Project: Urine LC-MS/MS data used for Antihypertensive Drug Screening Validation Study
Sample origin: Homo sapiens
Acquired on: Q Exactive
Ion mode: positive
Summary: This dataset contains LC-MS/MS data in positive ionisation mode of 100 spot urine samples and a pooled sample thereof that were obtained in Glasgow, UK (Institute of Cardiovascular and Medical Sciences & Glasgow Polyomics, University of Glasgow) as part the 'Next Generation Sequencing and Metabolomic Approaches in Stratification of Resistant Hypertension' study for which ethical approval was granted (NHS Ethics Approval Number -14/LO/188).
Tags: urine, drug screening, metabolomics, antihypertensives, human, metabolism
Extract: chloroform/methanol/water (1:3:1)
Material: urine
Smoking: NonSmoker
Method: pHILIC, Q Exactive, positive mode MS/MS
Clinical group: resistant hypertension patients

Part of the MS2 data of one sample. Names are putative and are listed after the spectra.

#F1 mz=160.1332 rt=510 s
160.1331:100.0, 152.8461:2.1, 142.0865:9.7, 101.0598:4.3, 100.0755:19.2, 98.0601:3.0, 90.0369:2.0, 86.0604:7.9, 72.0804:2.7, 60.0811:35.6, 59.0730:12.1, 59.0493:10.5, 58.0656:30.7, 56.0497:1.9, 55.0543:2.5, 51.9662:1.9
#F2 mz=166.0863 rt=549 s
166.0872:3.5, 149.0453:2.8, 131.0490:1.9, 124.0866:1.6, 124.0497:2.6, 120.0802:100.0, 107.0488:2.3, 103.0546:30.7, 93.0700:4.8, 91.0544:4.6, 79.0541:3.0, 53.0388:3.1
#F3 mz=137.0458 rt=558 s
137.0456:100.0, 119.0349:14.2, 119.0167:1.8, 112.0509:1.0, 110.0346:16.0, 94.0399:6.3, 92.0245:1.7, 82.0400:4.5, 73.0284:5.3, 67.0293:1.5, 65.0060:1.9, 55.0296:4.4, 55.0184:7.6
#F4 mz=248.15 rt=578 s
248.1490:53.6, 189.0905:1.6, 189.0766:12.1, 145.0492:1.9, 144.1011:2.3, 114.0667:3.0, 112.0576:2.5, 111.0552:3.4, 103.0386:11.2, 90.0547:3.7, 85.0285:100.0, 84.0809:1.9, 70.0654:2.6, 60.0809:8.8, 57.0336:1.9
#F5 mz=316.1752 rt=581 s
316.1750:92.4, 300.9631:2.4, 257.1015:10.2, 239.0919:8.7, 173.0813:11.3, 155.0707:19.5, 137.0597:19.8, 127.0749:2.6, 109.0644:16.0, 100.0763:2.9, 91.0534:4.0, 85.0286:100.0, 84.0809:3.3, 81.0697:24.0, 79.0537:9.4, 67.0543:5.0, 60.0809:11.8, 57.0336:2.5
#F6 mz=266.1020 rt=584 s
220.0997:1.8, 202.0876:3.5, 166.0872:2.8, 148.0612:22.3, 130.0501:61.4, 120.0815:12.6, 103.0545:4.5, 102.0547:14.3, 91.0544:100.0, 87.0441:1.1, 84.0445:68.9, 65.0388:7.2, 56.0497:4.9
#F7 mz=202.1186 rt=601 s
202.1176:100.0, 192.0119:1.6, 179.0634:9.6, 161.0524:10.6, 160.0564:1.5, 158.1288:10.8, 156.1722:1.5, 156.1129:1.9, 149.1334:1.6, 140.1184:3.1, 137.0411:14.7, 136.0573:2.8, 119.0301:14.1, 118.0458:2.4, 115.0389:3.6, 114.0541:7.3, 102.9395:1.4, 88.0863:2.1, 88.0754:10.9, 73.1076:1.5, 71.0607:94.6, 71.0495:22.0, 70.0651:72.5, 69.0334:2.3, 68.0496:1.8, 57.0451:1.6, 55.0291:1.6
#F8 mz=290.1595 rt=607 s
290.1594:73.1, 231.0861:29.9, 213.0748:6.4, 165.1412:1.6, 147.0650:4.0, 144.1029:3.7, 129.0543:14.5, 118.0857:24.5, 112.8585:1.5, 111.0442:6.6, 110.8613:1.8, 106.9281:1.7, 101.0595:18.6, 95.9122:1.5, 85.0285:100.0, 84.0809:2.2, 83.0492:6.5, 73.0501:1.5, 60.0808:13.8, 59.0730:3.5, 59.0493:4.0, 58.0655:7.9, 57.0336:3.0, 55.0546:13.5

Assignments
F1 (160.1332): [M+H]+ of C8H17NO2. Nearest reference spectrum Valine betaine, CC(C)C(C(=O)[O-])[N+](C)(C)C; the fit is partial, so an isomer is as likely.
F2 (166.0863): Phenylalanine, C9H11NO2, [M+H]+, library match (level 2). SMILES c1ccccc1CC(N)C(=O)O. Class: Organic acids and derivatives > Carboxylic acids and derivatives.
F3 (137.0458): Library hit: Hypoxanthine; C5H4N4O; [M+H]+; Oc1ncnc2[nH]cnc12. Class: Organoheterocyclic compounds > Imidazopyrimidines.
F4 (248.1500): [M+H]+ of CAR 4:0;O, C11H21NO5; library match, given at the level the spectrum supports. Class: acylcarnitine.
F5 (316.1752): [M+H]+ of CAR 8:2;O2, C15H25NO6 (rule-based lipid annotation).
F6 (266.1020): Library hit: N-Phenylacetylglutamic acid; C13H15NO5; [M+H]+; OC(=O)C(CCC(=O)O)NC(=O)Cc1ccccc1. Belongs to Organic acids and derivatives / Carboxylic acids and derivatives.
F7 (202.1186): C8H15N3O3, [M+H]+: 2-Oxo-5-(3,3-dimethylguanidine-1-yl)pentanoic acid or an isomer (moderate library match). CN(C)C(=N)NCCCC(=O)C(=O)O
F8 (290.1595): CAR 6:1;O2, C13H23NO6, [M+H]+; acylcarnitine by its class-specific fragments.
